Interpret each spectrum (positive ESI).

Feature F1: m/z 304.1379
71.0491 , 5 = C4H7O+;
98.0599 , 6 = C5H8NO+;
99.0439 , 6 = C5H7O2+;
113.0595 , 43 = C6H9O2+;
116.0704 , 6 = C5H10NO2+;
140.0702 , 4 = C7H10NO2+;
142.0860 , 3 = C7H12NO2+;
181.0492 , 5;
188.0914 , 7 = C8H14NO4+;
248.1037 , 6;
258.1331 , 12 = C12H20NO5+ (CH2O2 lost);
274.9980 , 6;
287.1635 , 5;
304.1375 , 100 = C13H22NO7+ (precursor)
What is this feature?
Level 4: C13H21NO7 | [M+H]+. tR 0.4 min.

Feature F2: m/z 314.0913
97.0283 , 47 = C5H5O2+;
136.0616 , 100 = C5H6N5+ protonated adenine;
137.0660 , 2;
143.0159 , 4 = C6H7O2S+;
164.0564 , 5 = C6H6N5O+;
178.0722 , 2 = C7H8N5O+;
179.0370 , 3;
296.0803 , 5;
314.0909 , 15 = C11H16N5O4S+ (precursor)
Annotation?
[M+H]+ of 5'-Deoxy-5'-(methylsulfinyl)adenosine (C11H15N5O4S); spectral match. CS(=O)CC1OC(n2cnc3c(N)ncnc32)C(O)C1O. Class: Nucleosides, nucleotides, and analogues > 5'-deoxyribonucleosides. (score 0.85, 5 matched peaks). tR 0.4 min.

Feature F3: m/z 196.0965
55.0545 , 5 = C4H7+;
81.0697 , 6 = C6H9+;
96.0442 , 25 = C5H6NO+;
101.0596 , 16 = C5H9O2+ (C5H5NO lost);
109.0646 , 6 = C7H9O+ (C3H5NO2 lost);
123.0438 , 30 = C7H7O2+ (C3H7NO lost);
133.0646 , 9 = C9H9O+ (CH5NO2 lost);
137.0595 , 16 = C8H9O2+ (C2H5NO lost);
150.0911 , 16 = C9H12NO+ (CH2O2 lost);
151.0751 , 10 = C9H11O2+ (CH3NO lost);
161.0593 , 5 = C10H9O2+ (H2O + NH3 lost);
178.0858 , 19 = C10H12NO2+ (H2O lost);
179.0699 , 17 = C10H11O3+ (NH3 lost);
196.0965 , 100 = C10H14NO3+ (precursor)
Which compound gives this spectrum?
Ion formula C10H14NO3+; adduct and structure open. Estimated probability 1.00. tR 0.4 min.
Possible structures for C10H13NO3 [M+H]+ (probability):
- Metyrosine, CC(N)(Cc1ccc(O)cc1)C(=O)O, p=0.47
- not listed, p=0.53

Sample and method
Organism or sample type: Alternaria
Instrument: Q Exactive
Method: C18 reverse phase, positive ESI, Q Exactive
Time: 3 weeks
Material: fungal culture extract
Extract: ethyl acetate
Title: Chemical and Genetic Fungal Diversity
Keywords: LCMS, ALTERNARIA
